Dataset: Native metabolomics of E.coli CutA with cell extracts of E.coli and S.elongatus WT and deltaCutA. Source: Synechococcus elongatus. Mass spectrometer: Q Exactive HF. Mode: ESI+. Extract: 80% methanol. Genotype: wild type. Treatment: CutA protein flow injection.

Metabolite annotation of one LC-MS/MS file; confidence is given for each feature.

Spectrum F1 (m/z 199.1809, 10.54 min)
72.045	4	C3H6NO+
74.097	100	C4H12N+
83.086	6	C6H11+
100.076	27	C5H10NO+ (C6H13N lost)
199.181	28	C11H23N2O+ (precursor)
ID: C11H23N2O+; most likely C11H22N2O as [M+H]+. No structure assigned. Class: Organic carbonic acids and derivatives. Estimated probability 0.96.
Ranked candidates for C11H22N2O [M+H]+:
  3-cyclohexyl-1,1-diethylurea, CCN(CC)C(=O)NC1CCCCC1, p=20%
  not listed, p=80%

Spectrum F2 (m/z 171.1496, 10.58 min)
55.055	7	C4H7+
72.045	88	C3H6NO+ (C6H13N lost)
83.086	23	C6H11+ (C3H8N2O lost)
89.072	100	C3H9N2O+ (C6H10 lost)
100.113	5	C6H14N+ (C3H5NO lost)
148.978	7
158.022	4
171.150	85	C9H19N2O+ (precursor)
ID: C9H19N2O+; most likely C9H18N2O as [M+H]+. No structure assigned. Estimated probability 0.91.
Ranked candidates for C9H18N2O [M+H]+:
  3-Cyclohexyl-1,1-dimethylurea, CN(C)C(=O)NC1CCCCC1, p=28%
  not listed, p=72%

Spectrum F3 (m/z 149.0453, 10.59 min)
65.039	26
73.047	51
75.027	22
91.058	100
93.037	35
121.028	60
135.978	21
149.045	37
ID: Unassigned.

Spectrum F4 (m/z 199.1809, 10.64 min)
72.045	4
74.097	100	C4H12N+
83.086	4
100.076	31	C5H10NO+ (C6H13N lost)
199.181	19	C11H23N2O+ (precursor)
ID: C11H23N2O+; most likely C11H22N2O as [M+H]+. No structure assigned. Class: Organic carbonic acids and derivatives. Estimated probability 0.96.
Ranked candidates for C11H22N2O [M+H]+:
  3-cyclohexyl-1,1-diethylurea, CCN(CC)C(=O)NC1CCCCC1, p=20%
  not listed, p=80%

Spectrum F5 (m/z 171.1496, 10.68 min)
55.055	10	C4H7+
72.045	81	C3H6NO+ (C6H13N lost)
83.086	23	C6H11+ (C3H8N2O lost)
89.072	100	C3H9N2O+ (C6H10 lost)
100.112	6	C6H14N+ (C3H5NO lost)
148.977	8
171.150	80	C9H19N2O+ (precursor)
ID: C9H19N2O+; most likely C9H18N2O as [M+H]+. No structure assigned. Estimated probability 0.91.
Ranked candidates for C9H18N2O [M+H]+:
  3-Cyclohexyl-1,1-dimethylurea, CN(C)C(=O)NC1CCCCC1, p=28%
  not listed, p=72%

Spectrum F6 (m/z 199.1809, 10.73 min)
58.015	3
68.895	3
72.045	4	C3H6NO+
74.097	100	C4H12N+
83.086	5	C6H11+
100.076	29	C5H10NO+ (C6H13N lost)
199.181	22	C11H23N2O+ (precursor)
ID: C11H23N2O+; most likely C11H22N2O as [M+H]+. No structure assigned. Class: Organic carbonic acids and derivatives. Estimated probability 0.96.
Ranked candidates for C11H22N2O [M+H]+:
  3-cyclohexyl-1,1-diethylurea, CCN(CC)C(=O)NC1CCCCC1, p=20%
  not listed, p=80%

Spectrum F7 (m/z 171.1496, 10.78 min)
55.055	11	C4H7+
72.045	87	C3H6NO+ (C6H13N lost)
83.086	25	C6H11+ (C3H8N2O lost)
89.072	100	C3H9N2O+ (C6H10 lost)
97.050	3
100.112	6	C6H14N+ (C3H5NO lost)
148.977	6
171.149	83	C9H19N2O+ (precursor)
ID: C9H19N2O+; most likely C9H18N2O as [M+H]+. No structure assigned. Estimated probability 0.90.
Ranked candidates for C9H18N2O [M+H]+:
  3-Cyclohexyl-1,1-dimethylurea, CN(C)C(=O)NC1CCCCC1, p=28%
  not listed, p=72%

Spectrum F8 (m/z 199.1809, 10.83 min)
55.055	3
55.987	3
72.045	8	C3H6NO+
74.097	100	C4H12N+
78.026	3
78.955	3
83.086	8	C6H11+
100.076	26	C5H10NO+ (C6H13N lost)
124.013	3
199.181	22	C11H23N2O+ (precursor)
ID: C11H23N2O+; most likely C11H22N2O as [M+H]+. No structure assigned. Class: Organic carbonic acids and derivatives. Estimated probability 0.96.
Ranked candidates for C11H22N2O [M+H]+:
  3-cyclohexyl-1,1-diethylurea, CCN(CC)C(=O)NC1CCCCC1, p=20%
  not listed, p=80%

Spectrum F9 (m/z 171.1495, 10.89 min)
55.055	11	C4H7+
69.070	4
72.045	89	C3H6NO+ (C6H13N lost)
83.086	27	C6H11+ (C3H8N2O lost)
89.072	100	C3H9N2O+ (C6H10 lost)
124.089	3
148.977	4
171.149	84	C9H19N2O+ (precursor)
ID: C9H19N2O+; most likely C9H18N2O as [M+H]+. No structure assigned. Estimated probability 0.91.
Ranked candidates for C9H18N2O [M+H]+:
  3-Cyclohexyl-1,1-dimethylurea, CN(C)C(=O)NC1CCCCC1, p=28%
  not listed, p=72%

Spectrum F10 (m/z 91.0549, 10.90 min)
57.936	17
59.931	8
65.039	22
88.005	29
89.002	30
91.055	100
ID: Unknown.

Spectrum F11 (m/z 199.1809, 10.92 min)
54.020	3
59.972	3
70.912	3
72.045	6	C3H6NO+
74.097	100	C4H12N+
83.086	10	C6H11+
96.115	3
100.076	29	C5H10NO+ (C6H13N lost)
117.103	5	C5H13N2O+ (C6H10 lost)
199.181	24	C11H23N2O+ (precursor)
ID: C11H23N2O+; most likely C11H22N2O as [M+H]+. No structure assigned. Estimated probability 0.95.
Ranked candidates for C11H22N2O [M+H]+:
  3-cyclohexyl-1,1-diethylurea, CCN(CC)C(=O)NC1CCCCC1, p=20%
  not listed, p=80%

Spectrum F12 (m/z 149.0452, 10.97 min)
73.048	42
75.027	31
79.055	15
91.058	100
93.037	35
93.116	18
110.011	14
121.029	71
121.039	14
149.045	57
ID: Unknown.

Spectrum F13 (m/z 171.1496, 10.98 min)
55.055	13	C4H7+
72.045	92	C3H6NO+ (C6H13N lost)
83.086	23	C6H11+ (C3H8N2O lost)
89.072	100	C3H9N2O+ (C6H10 lost)
100.113	6	C6H14N+ (C3H5NO lost)
148.977	7
171.150	85	C9H19N2O+ (precursor)
ID: C9H19N2O+; most likely C9H18N2O as [M+H]+. No structure assigned. Estimated probability 0.91.
Ranked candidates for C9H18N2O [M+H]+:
  3-Cyclohexyl-1,1-dimethylurea, CN(C)C(=O)NC1CCCCC1, p=28%
  not listed, p=72%

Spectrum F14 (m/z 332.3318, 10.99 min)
58.066	41	C3H8N+
91.055	98	C7H7+
240.269	44	C16H34N+ (C7H8 lost)
332.332	100	C23H42N+ (precursor)
ID: Benzyl-dimethyl-tetradecylammonium, CCCCCCCCCCCCCC[N+](C)(C)Cc1ccccc1 or a close isomer (C23H42N, [M]+). Class: Benzene and substituted derivatives. Estimated probability 0.97.
Ranked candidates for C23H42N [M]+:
  Benzyl-dimethyl-tetradecylammonium, CCCCCCCCCCCCCC[N+](C)(C)Cc1ccccc1, p=97%
  not listed, p=3%

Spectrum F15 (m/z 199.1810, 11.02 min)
55.055	3
70.935	3
72.045	3
74.097	100	C4H12N+
83.086	4	C6H11+
100.076	30	C5H10NO+ (C6H13N lost)
117.103	3
120.965	3
199.181	21	C11H23N2O+ (precursor)
ID: C11H23N2O+; most likely C11H22N2O as [M+H]+. No structure assigned. Class: Organic carbonic acids and derivatives. Estimated probability 0.96.
Ranked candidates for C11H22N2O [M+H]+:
  3-cyclohexyl-1,1-diethylurea, CCN(CC)C(=O)NC1CCCCC1, p=20%
  not listed, p=80%

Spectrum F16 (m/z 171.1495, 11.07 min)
55.055	13	C4H7+
60.091	2
65.988	3
72.045	83	C3H6NO+ (C6H13N lost)
83.081	4
83.086	27	C6H11+ (C3H8N2O lost)
89.072	100	C3H9N2O+ (C6H10 lost)
90.983	2
100.113	5	C6H14N+ (C3H5NO lost)
148.977	8
171.150	81	C9H19N2O+ (precursor)
ID: C9H19N2O+; most likely C9H18N2O as [M+H]+. No structure assigned. Estimated probability 0.90.
Ranked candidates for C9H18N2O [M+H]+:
  3-Cyclohexyl-1,1-dimethylurea, CN(C)C(=O)NC1CCCCC1, p=28%
  not listed, p=72%

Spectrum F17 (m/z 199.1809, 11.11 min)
72.045	5	C3H6NO+
74.097	100	C4H12N+
83.086	6	C6H11+
100.076	24	C5H10NO+ (C6H13N lost)
161.048	3
190.204	3
199.181	21	C11H23N2O+ (precursor)
ID: C11H23N2O+; most likely C11H22N2O as [M+H]+. No structure assigned. Class: Organic carbonic acids and derivatives. Estimated probability 0.96.
Ranked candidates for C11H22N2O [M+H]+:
  3-cyclohexyl-1,1-diethylurea, CCN(CC)C(=O)NC1CCCCC1, p=20%
  not listed, p=80%

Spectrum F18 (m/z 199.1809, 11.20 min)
55.055	3
65.056	3
69.070	3
72.045	5	C3H6NO+
74.097	100	C4H12N+
83.086	5	C6H11+
100.076	26	C5H10NO+ (C6H13N lost)
155.103	3
159.849	3
199.181	23	C11H23N2O+ (precursor)
ID: C11H23N2O+; most likely C11H22N2O as [M+H]+. No structure assigned. Class: Organic carbonic acids and derivatives. Estimated probability 0.96.
Ranked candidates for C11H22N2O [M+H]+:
  3-cyclohexyl-1,1-diethylurea, CCN(CC)C(=O)NC1CCCCC1, p=20%
  not listed, p=80%
